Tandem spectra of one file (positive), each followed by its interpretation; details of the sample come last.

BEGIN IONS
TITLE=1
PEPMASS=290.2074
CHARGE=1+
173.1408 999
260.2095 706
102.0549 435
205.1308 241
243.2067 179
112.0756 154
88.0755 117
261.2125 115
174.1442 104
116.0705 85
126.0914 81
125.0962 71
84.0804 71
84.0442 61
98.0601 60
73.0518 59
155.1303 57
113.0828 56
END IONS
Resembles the [M+H]+ spectrum of Fragin (CCCCCCCC(=O)NCC(C(C)C)[N+]([O-])=NO, m/z 274.2125); the precursor differs by +O. Formula C13H27N3O4, [M+H]+. Most simply an extra oxygen (hydroxylated or oxidized form), position undetermined. Treat the relationship as a lead only. Elutes at 7.0 min.

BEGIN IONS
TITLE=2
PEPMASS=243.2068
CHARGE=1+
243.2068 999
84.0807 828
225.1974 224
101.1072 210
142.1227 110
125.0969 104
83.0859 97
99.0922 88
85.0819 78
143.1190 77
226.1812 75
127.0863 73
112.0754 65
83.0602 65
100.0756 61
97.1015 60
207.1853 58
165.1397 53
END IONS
The ion is C13H27N2O2+. Co-elutes with scan 1, which gives this ion as a fragment: possibly formed in the source. Elutes at 7.0 min.

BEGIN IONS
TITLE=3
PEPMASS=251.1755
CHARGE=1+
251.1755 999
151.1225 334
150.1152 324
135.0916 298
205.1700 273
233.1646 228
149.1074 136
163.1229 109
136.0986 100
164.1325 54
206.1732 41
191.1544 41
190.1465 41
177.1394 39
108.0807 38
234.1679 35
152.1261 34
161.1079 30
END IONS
Ion C14H23N2O2+, likely [M+H]+ of C14H22N2O2; structure open. Elutes at 7.4 min.

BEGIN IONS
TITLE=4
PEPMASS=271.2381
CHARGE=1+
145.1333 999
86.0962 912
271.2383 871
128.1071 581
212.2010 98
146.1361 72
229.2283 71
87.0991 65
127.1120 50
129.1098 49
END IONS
Ion C15H31N2O2+, likely [M+H]+ of C15H30N2O2; structure open. Elutes at 7.6 min.
Possible structures for C15H30N2O2 [M+H]+ (probability): CCCCCCCC(=O)NCCCCCNC(C)=O (in silico) (22%); none of these (78%)

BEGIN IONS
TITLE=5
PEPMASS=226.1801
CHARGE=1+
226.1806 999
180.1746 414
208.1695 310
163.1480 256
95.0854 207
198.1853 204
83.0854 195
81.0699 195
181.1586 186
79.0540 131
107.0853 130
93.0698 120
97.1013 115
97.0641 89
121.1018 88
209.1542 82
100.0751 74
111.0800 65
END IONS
The ion is C13H24NO2+. Elutes at 7.7 min.

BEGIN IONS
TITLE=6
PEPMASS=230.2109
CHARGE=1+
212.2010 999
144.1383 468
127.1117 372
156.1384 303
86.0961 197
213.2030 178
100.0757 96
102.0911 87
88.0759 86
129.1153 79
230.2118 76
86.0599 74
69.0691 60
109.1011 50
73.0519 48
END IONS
Ion C13H28NO2+, likely [M+H]+ of C13H27NO2; structure open. Elutes at 7.8 min.
Possible structures for C13H27NO2 [M+H]+ (probability): N-(3-hydroxypentyl)octanamide, CCCCCCCC(=O)NCCC(O)CC (14%); N-(4-hydroxypentyl)octanamide, CCCCCCCC(=O)NCCCC(C)O (8%); N-(2-hydroxy-3-methylbutyl)octanamide, CCCCCCCC(=O)NCC(O)C(C)C (5%); none of these (73%)

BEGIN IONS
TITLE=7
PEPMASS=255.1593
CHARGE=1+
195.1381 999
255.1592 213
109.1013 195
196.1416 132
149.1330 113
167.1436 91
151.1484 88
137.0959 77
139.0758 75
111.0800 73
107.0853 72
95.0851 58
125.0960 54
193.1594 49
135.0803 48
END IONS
Ion C14H23O4+, likely [M+H]+ of C14H22O4; structure open. Elutes at 8.3 min.

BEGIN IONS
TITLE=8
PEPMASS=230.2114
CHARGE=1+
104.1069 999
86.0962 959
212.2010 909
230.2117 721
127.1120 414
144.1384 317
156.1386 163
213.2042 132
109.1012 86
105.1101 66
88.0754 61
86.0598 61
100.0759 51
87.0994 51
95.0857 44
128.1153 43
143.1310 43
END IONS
Ion C13H28NO2+, likely [M+H]+ of C13H27NO2; structure open. Elutes at 8.5 min.
Possible structures for C13H27NO2 [M+H]+ (probability): N-(4-hydroxypentyl)octanamide, CCCCCCCC(=O)NCCCC(C)O (8%); N-(2-hydroxy-3-methylbutyl)octanamide, CCCCCCCC(=O)NCC(O)C(C)C (4%); none of these (88%)

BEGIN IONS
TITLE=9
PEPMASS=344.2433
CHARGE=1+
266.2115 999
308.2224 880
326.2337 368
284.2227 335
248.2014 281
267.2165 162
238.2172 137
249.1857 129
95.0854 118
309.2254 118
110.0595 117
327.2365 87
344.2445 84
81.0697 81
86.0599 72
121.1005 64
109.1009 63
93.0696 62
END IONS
The ion is C18H34NO5+. Elutes at 8.6 min.

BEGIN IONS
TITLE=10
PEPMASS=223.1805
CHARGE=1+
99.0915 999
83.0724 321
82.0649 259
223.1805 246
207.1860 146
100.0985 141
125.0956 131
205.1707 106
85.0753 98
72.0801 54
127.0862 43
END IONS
The ion is C13H23N2O+. Elutes at 8.7 min.

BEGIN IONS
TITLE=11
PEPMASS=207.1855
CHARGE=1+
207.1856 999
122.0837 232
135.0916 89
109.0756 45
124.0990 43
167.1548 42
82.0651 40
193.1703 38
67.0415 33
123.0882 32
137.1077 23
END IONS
The ion is C13H23N2+. Elutes at 8.8 min.

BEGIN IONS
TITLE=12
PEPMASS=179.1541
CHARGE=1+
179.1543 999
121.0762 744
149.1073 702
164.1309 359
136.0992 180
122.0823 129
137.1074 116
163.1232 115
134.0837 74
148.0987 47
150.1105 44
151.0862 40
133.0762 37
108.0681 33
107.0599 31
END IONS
Ion C11H19N2+, likely [M+H]+ of C11H18N2; structure open. Elutes at 8.8 min.

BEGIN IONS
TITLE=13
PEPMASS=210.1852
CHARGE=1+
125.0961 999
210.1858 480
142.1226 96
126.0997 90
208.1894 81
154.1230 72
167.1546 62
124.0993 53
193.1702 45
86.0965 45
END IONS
The ion is C13H24NO+. Elutes at 8.9 min.

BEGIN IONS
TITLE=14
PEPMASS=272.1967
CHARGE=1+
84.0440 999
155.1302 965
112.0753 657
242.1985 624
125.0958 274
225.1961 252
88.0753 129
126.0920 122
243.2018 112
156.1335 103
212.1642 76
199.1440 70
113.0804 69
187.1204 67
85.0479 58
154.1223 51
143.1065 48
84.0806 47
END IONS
Level 3: related to the [M+H]+ ion of Fragin, CCCCCCCC(=O)NCC(C(C)C)[N+]([O-])=NO, with -H2 (-2.0157 Da). Ion C13H26N3O3+, neutral C13H25N3O3. Suggests two fewer hydrogens (one more ring or double bond). Elutes at 9.0 min.

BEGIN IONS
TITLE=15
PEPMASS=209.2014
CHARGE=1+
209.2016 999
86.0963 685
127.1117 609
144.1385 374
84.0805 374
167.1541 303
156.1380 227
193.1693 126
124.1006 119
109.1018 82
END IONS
The ion is C13H25N2+. Elutes at 9.3 min.
Possible structures for C13H24N2 [M+H]+ (probability): CCCCCCCc1ncc(C(C)C)[nH]1 (in silico) (13%); none of these (87%)

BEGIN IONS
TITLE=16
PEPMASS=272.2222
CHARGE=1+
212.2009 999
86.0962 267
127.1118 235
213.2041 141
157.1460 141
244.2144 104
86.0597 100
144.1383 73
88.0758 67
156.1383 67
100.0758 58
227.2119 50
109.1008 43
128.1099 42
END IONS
Ion C15H30NO3+, likely [M+H]+ of C15H29NO3; structure open. Elutes at 9.8 min.

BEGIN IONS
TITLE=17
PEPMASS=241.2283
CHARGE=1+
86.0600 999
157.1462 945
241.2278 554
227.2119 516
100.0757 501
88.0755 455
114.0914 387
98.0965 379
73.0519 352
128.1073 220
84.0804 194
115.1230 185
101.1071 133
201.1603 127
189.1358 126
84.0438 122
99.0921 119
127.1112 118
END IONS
Ion formula probably C14H29N2O+. Elutes at 10.1 min.

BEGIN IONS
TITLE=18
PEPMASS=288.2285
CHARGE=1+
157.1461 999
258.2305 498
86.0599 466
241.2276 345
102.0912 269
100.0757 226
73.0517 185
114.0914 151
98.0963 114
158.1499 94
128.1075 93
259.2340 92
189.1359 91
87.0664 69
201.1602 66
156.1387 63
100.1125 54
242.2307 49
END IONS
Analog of Fragin (CCCCCCCC(=O)NCC(C(C)C)[N+]([O-])=NO); mass difference +14.0157, +CH2. Formula C14H29N3O3, [M+H]+. Likely change: one more CH2 (methylated form or homolog). Elutes at 10.1 min.

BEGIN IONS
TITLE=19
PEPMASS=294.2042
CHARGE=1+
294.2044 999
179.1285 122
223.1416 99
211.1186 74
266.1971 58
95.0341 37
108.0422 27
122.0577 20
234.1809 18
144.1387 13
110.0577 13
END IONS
Ion C15H29NNaO3+, likely [M+Na]+ of C15H29NO3; structure open. This ion alone may not settle the call. Elutes at 10.2 min.

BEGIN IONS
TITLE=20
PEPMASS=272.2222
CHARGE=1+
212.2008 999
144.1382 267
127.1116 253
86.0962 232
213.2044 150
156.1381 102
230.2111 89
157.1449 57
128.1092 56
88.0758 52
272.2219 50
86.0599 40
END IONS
Ion C15H30NO3+, likely [M+H]+ of C15H29NO3; structure open. Class: Fatty Acyls. Elutes at 10.2 min.

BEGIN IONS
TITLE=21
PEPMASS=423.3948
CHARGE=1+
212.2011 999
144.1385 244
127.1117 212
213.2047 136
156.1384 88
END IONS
The ion is C26H51N2O2+. Elutes at 10.4 min.

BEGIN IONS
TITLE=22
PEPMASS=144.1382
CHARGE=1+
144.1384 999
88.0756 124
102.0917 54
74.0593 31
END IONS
Ion C8H18NO+, likely [M+H]+ of C8H17NO; structure open. Elutes at 10.4 min.
Possible structures for C8H17NO [M+H]+ (probability): Octanamide, CCCCCCCC(N)=O (40%); 6-methylheptanamide, CC(C)CCCCC(N)=O (4%); none of these (56%)

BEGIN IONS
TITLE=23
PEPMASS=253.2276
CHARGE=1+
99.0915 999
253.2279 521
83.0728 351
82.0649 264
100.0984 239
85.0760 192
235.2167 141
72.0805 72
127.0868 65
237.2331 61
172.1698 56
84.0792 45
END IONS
Ion formula probably C15H29N2O+. Elutes at 10.6 min.

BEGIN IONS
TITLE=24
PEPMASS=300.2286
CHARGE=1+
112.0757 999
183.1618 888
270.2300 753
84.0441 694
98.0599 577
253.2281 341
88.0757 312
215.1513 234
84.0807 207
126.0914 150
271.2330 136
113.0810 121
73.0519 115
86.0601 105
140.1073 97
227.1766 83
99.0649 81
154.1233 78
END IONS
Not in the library, but it fragments like Fragin (CCCCCCCC(=O)NCC(C(C)C)[N+]([O-])=NO) offset by +26.0157 = +C2H2. That gives C15H29N3O3 ([M+H]+). Most simply C2H2 more (two carbons and a double bond), position undetermined. The formula is firmer than the structure. Elutes at 10.8 min.

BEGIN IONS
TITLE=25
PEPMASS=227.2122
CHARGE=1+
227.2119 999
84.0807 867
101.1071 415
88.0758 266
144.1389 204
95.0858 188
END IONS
Ion C13H27N2O+, likely [M+H]+ of C13H26N2O; structure open. Elutes at 12.7 min.

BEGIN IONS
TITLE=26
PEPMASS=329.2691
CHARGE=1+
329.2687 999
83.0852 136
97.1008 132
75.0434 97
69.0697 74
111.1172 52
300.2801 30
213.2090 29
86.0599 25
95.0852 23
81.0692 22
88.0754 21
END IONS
The ion is C19H37O4+. Elutes at 12.8 min.

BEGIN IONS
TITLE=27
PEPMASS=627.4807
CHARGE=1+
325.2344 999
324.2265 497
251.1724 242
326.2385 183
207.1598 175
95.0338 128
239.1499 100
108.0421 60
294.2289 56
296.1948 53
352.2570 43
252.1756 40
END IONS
The ion is C34H68NaO8+. Elutes at 13.0 min.

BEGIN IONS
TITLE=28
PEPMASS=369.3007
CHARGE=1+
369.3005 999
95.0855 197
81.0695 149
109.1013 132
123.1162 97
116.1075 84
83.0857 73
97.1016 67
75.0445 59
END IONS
The ion is C22H41O4+. Elutes at 14.0 min.

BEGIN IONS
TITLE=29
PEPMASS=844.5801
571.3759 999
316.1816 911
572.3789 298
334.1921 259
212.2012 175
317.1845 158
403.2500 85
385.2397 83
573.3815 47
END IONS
No annotation. Elutes at 16.9 min.

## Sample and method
Organism: Burkholderia cenocepacia
MS platform: impact II
Preparation in this study: Cultures extracted with ethyl acetate or C18 SPE; extracts analysed by UPLC-HRMS/MS on a Bruker impact II in positive mode.
Method: positive mode, impact II
Extract: ethyl acetate
Strain: K56-2
Medium: M9 minimal medium
Genotype: wild type
Data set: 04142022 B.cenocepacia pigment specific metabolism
